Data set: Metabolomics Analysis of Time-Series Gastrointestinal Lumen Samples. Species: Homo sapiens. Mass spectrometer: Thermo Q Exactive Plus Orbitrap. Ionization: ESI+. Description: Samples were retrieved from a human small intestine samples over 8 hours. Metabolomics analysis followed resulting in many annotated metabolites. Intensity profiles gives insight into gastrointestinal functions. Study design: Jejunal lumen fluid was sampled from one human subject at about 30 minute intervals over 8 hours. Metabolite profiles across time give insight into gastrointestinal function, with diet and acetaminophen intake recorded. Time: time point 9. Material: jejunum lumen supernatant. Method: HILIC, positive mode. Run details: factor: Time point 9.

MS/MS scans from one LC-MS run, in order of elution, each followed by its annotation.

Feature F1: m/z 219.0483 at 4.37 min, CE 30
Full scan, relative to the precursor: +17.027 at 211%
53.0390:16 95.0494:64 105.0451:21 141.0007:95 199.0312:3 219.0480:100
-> Ion C12H11O2S+, likely [M+H]+ of C12H10O2S; structure open. Class: Benzene and substituted derivatives.
Candidates for C12H10O2S [M+H]+, with the chance of each: Diphenylsulfone, O=S(=O)(c1ccccc1)c1ccccc1 (45%); other (55%)
Peak assignments: 53.0390 C4H5+; 95.0494 C6H7O+; 141.0007 C6H5O2S+; 219.0480 precursor

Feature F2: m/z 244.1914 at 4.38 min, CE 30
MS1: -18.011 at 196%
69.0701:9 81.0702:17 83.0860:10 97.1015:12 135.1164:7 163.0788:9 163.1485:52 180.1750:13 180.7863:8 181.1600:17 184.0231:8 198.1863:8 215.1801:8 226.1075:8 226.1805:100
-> Ion C13H26NO3+, likely [M+H]+ of C13H25NO3; structure open.
Candidates for C13H25NO3 [M+H]+, with the chance of each: 12-formamidododecanoic acid, O=CNCCCCCCCCCCCC(=O)O (16%); N-Undecanoylglycine, CCCCCCCCCCC(=O)NCC(=O)O (9%); 13-amino-13-oxotridecanoic acid, NC(=O)CCCCCCCCCCCC(=O)O (in silico) (3%); other (72%)
Peak assignments: 69.0701 C5H9+; 81.0702 C6H9+; 83.0860 C6H11+; 97.1015 C7H13+; 135.1164 C10H15+; 163.1485 C12H19+; 180.1750 C12H22N+; 181.1600 C12H21O+; 198.1863 C12H24NO+; 226.1805 C13H24NO2+

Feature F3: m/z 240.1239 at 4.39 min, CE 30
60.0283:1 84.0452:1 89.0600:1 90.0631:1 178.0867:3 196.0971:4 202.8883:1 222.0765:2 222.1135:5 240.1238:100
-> Ion formula probably C12H18NO4+.
Peak assignments: 84.0452 C4H6NO+; 89.0600 C4H9O2+; 178.0867 C10H12NO2+; 196.0971 C10H14NO3+; 222.1135 C12H16NO3+; 240.1238 precursor

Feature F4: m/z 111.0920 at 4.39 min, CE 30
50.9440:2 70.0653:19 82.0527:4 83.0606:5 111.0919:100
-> The ion is C6H11N2+.
Peak assignments: 70.0653 C4H8N+; 83.0606 C4H7N2+; 111.0919 precursor

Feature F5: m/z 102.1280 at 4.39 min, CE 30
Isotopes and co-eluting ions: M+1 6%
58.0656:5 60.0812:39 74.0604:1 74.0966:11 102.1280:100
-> The ion is C6H16N+. Class: Organonitrogen compounds.
Peak assignments: 58.0656 C3H8N+; 60.0812 C3H10N+; 74.0966 C4H12N+; 102.1280 precursor

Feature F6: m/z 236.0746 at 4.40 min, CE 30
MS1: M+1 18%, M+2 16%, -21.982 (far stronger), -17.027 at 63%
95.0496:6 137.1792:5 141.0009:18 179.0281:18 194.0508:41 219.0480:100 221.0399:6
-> [M+NH4]+ of C12H10O2S: Diphenylsulfone, O=S(=O)(c1ccccc1)c1ccccc1.
Candidates for C12H10O2S [M+NH4]+, with the chance of each: Diphenylsulfone, O=S(=O)(c1ccccc1)c1ccccc1 (97%); other (3%)
Peak assignments: 95.0496 C6H7O+; 141.0009 C6H5O2S+ (piece *S(=O)(=O)c1ccccc1); 219.0480 C12H11O2S+

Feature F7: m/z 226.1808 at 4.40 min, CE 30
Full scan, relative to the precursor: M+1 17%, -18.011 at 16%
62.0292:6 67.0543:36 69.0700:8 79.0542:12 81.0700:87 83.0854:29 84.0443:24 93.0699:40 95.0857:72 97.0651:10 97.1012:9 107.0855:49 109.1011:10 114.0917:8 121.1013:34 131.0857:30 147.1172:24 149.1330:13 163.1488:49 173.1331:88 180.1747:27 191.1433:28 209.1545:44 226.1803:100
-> The ion is C13H24NO2+.
Peak assignments: 67.0543 C5H7+; 69.0700 C5H9+; 79.0542 C6H7+; 81.0700 C6H9+; 83.0854 C6H11+; 84.0443 C4H6NO+; 93.0699 C7H9+; 95.0857 C7H11+; 97.0651 C6H9O+; 97.1012 C7H13+; 107.0855 C8H11+; 109.1011 C8H13+; 114.0917 C6H12NO+; 121.1013 C9H13+; 131.0857 C10H11+; 147.1172 C11H15+; 149.1330 C11H17+; 163.1488 C12H19+; 173.1331 C13H17+; 180.1747 C12H22N+; 191.1433 C13H19O+; 209.1545 C13H21O2+; 226.1803 precursor

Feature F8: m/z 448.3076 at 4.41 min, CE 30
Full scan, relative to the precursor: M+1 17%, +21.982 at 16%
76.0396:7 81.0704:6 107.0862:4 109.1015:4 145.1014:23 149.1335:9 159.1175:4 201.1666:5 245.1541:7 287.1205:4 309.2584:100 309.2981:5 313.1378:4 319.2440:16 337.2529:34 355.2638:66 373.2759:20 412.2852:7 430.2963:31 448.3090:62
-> The ion is C26H42NO5+.
Peak assignments: 76.0396 C2H6NO2+; 81.0704 C6H9+; 107.0862 C8H11+; 145.1014 C11H13+; 149.1335 C11H17+; 245.1541 C16H21O2+; 309.2584 C23H33+; 337.2529 C24H33O+; 355.2638 C24H35O2+; 373.2759 C24H37O3+; 412.2852 C26H38NO3+; 430.2963 C26H40NO4+; 448.3090 precursor
